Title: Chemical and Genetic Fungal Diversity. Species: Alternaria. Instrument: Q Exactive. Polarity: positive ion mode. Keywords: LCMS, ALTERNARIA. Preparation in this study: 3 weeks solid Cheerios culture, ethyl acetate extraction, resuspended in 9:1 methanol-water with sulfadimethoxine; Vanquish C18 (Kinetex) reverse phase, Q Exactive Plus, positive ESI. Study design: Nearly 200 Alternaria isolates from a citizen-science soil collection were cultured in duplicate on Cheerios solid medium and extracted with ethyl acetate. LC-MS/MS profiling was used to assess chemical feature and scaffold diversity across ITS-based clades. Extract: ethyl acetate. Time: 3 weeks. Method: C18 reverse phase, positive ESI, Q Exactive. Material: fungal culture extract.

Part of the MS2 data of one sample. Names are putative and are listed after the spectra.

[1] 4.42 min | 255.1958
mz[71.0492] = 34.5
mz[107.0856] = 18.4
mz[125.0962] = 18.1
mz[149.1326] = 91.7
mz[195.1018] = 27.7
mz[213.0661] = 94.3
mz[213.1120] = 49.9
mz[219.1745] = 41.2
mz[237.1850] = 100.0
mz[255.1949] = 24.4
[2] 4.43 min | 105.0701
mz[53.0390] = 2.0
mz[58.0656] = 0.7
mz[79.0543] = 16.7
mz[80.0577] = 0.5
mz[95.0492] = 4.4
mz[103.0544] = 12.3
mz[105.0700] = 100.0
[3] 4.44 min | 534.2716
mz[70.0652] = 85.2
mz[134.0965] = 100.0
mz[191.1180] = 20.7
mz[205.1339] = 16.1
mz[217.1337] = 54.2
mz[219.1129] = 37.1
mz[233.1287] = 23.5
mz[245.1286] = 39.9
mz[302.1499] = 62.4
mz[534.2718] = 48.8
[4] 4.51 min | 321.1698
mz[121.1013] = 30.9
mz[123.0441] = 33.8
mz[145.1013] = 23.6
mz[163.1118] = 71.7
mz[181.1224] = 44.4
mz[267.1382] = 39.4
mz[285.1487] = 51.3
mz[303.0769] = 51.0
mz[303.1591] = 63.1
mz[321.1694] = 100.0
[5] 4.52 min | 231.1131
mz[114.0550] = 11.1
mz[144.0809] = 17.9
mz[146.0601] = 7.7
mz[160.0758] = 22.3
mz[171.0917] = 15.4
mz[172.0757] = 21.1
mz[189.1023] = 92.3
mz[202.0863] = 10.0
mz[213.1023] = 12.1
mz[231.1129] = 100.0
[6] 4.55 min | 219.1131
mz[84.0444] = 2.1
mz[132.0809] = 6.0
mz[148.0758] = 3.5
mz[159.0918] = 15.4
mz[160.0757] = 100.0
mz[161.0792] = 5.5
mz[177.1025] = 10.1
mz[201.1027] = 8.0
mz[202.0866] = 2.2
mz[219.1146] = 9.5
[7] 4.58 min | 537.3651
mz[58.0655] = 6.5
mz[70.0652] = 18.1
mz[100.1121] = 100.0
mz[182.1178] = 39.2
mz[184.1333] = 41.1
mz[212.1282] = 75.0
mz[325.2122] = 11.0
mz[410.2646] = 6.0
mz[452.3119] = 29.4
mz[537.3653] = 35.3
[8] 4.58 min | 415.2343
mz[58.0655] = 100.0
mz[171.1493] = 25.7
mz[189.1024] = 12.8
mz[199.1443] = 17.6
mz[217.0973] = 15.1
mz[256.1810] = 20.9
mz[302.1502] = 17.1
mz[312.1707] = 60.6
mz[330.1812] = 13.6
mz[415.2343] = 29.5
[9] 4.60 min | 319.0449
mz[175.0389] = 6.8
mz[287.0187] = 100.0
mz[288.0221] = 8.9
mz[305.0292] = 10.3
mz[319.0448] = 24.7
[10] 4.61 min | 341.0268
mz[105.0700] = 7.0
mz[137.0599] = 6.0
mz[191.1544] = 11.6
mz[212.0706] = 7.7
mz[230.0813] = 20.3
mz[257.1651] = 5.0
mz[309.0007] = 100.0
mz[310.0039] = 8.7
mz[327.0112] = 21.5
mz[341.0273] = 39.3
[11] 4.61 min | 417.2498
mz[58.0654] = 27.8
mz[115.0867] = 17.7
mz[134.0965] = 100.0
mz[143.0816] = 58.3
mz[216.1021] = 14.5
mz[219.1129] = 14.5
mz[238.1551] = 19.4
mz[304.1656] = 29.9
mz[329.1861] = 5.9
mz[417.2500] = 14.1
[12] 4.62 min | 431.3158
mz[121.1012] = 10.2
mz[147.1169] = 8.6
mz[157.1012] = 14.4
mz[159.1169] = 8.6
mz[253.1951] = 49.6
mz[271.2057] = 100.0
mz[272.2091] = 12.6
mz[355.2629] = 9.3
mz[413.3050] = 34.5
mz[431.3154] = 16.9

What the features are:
1 (255.1958): Composition C15H27O3+; not identified further.
Peak formulas, by exact mass: m/z 71.0492 C4H7O+ | m/z 107.0856 C8H11+ | m/z 125.0962 C8H13O+ | m/z 149.1326 C11H17+ | m/z 219.1745 C15H23O+ | m/z 237.1850 C15H25O2+ | m/z 255.1949 C15H27O3+ (precursor)
2 (105.0701): Composition C8H9+; not identified further.
Peak formulas, by exact mass: m/z 53.0390 C4H5+ | m/z 79.0543 C6H7+ | m/z 105.0700 C8H9+ (precursor)
3 (534.2716): Likely formula C29H35N5O5 ([M+H]+, ion C29H36N5O5+). Class: Carboxylic acids and derivatives.
Peak formulas, by exact mass: m/z 70.0652 C4H8N+ | m/z 134.0965 C9H12N+ | m/z 191.1180 C11H15N2O+ | m/z 205.1339 C12H17N2O+ | m/z 217.1337 C13H17N2O+ | m/z 219.1129 C12H15N2O2+ | m/z 233.1287 C13H17N2O2+ | m/z 245.1286 C14H17N2O2+ | m/z 302.1499 C16H20N3O3+ | m/z 534.2718 C29H36N5O5+ (precursor)
Chance of each structure for C29H35N5O5 [M+H]+: CC1NC(=O)C(Cc2ccccc2)N(C)C(=O)CNC(=O)C(Cc2ccccc2)NC(=O)C2CCCN2C1=O (in silico) 0.20 | other 0.80
4 (321.1698): Likely formula C18H24O5 ([M+H]+, ion C18H25O5+).
Peak formulas, by exact mass: m/z 121.1013 C9H13+ | m/z 123.0441 C7H7O2+ | m/z 145.1013 C11H13+ | m/z 163.1118 C11H15O+ | m/z 181.1224 C11H17O2+ | m/z 267.1382 C18H19O2+ | m/z 285.1487 C18H21O3+ | m/z 303.1591 C18H23O4+ | m/z 321.1694 C18H25O5+ (precursor)
5 (231.1131): Composition C13H15N2O2+; not identified further.
Peak formulas, by exact mass: m/z 114.0550 C5H8NO2+ | m/z 144.0809 C10H10N+ | m/z 146.0601 C9H8NO+ | m/z 160.0758 C10H10NO+ | m/z 171.0917 C11H11N2+ | m/z 172.0757 C11H10NO+ | m/z 189.1023 C11H13N2O+ | m/z 202.0863 C12H12NO2+ | m/z 213.1023 C13H13N2O+ | m/z 231.1129 C13H15N2O2+ (precursor)
6 (219.1131): Likely formula C12H14N2O2 ([M+H]+, ion C12H15N2O2+). Class: Indoles and derivatives.
Peak formulas, by exact mass: m/z 132.0809 C9H10N+ | m/z 159.0918 C10H11N2+ | m/z 160.0757 C10H10NO+ | m/z 177.1025 C10H13N2O+ | m/z 201.1027 C12H13N2O+ | m/z 219.1146 C12H15N2O2+ (precursor)
Chance of each structure for C12H14N2O2 [M+H]+: N-Acetylserotonin, CC(=O)NCCc1c[nH]c2ccc(O)cc12 0.11 | 3a-acetoxyl-1,2,3,3a,8,8a-hexahydropyrrolo-[2,3-b]indol, CC(=O)OC12CCNC1Nc1ccccc12 0.03 | other 0.86
7 (537.3651): Likely formula C28H48N4O6 ([M+H]+, ion C28H49N4O6+). Class: Peptidomimetics.
Peak formulas, by exact mass: m/z 58.0655 C3H8N+ | m/z 70.0652 C4H8N+ | m/z 100.1121 C6H14N+ | m/z 182.1178 C10H16NO2+ | m/z 184.1333 C10H18NO2+ | m/z 212.1282 C11H18NO3+ | m/z 325.2122 C17H29N2O4+ | m/z 410.2646 C21H36N3O5+ | m/z 452.3119 C24H42N3O5+ | m/z 537.3653 C28H49N4O6+ (precursor)
8 (415.2343): Tentoxin, C22H30N4O4, [M+H]+, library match (level 2). SMILES O=C1C(CC(C)C)NC(=O)C(C)N(C)C(=O)CNC(=O)C(=Cc2ccccc2)N1C Isomers are not excluded. Belongs to Organic acids and derivatives > Carboxylic acids and derivatives.
Peak formulas, by exact mass: m/z 58.0655 C3H8N+ | m/z 171.1493 C9H19N2O+ | m/z 189.1024 C11H13N2O+ | m/z 199.1443 C10H19N2O2+ | m/z 217.0973 C12H13N2O2+ | m/z 256.1810 C16H22N3+ | m/z 302.1502 C16H20N3O3+ | m/z 312.1707 C18H22N3O2+ | m/z 330.1812 C18H24N3O3+ | m/z 415.2343 C22H31N4O4+ (precursor)
9 (319.0449): Composition C15H11O8+; not identified further.
Peak formulas, by exact mass: m/z 175.0389 C10H7O3+ | m/z 305.0292 C14H9O8+ | m/z 319.0448 C15H11O8+ (precursor)
10 (341.0268): Likely formula C15H10O8 ([M+Na]+, ion C15H10NaO8+).
Peak formulas, by exact mass: m/z 327.0112 C14H8NaO8+ | m/z 341.0273 C15H10NaO8+ (precursor)
Chance of each structure for C15H10O8 [M+Na]+: 4-O-Carbomethoxylamellicolic anhydride, COC(=O)c1c(O)c2c3c(c(O)cc(O)c3c1C)C(=O)OC2=O 0.09 | Lateropyrone, COC(=O)c1oc(=O)c2c(O)c3c(=O)cc(C)oc3cc2c1O 0.05 | other 0.86
11 (417.2498): Likely formula C22H32N4O4 ([M+H]+, ion C22H33N4O4+). Class: Carboxylic acids and derivatives.
Peak formulas, by exact mass: m/z 58.0654 C3H8N+ | m/z 115.0867 C5H11N2O+ | m/z 134.0965 C9H12N+ | m/z 143.0816 C6H11N2O2+ | m/z 216.1021 C13H14NO2+ | m/z 219.1129 C12H15N2O2+ | m/z 238.1551 C12H20N3O2+ | m/z 304.1656 C16H22N3O3+ | m/z 329.1861 C19H25N2O3+ | m/z 417.2500 C22H33N4O4+ (precursor)
Chance of each structure for C22H32N4O4 [M+H]+: CC(C)CC1N=C(O)C(C)N(C)C(=O)CN=C(O)C(Cc2ccccc2)N(C)C1=O 0.14 | CC(C)CC1NC(=O)C(Cc2ccccc2)N(C)C(=O)CNC(=O)C(C)N(C)C1=O (in silico) 0.03 | other 0.83
12 (431.3158): Composition C27H43O4+; not identified further. Class: Steroids and steroid derivatives.
Peak formulas, by exact mass: m/z 121.1012 C9H13+ | m/z 147.1169 C11H15+ | m/z 157.1012 C12H13+ | m/z 159.1169 C12H15+ | m/z 253.1951 C19H25+ | m/z 271.2057 C19H27O+ | m/z 355.2629 C24H35O2+ | m/z 413.3050 C27H41O3+ | m/z 431.3154 C27H43O4+ (precursor)
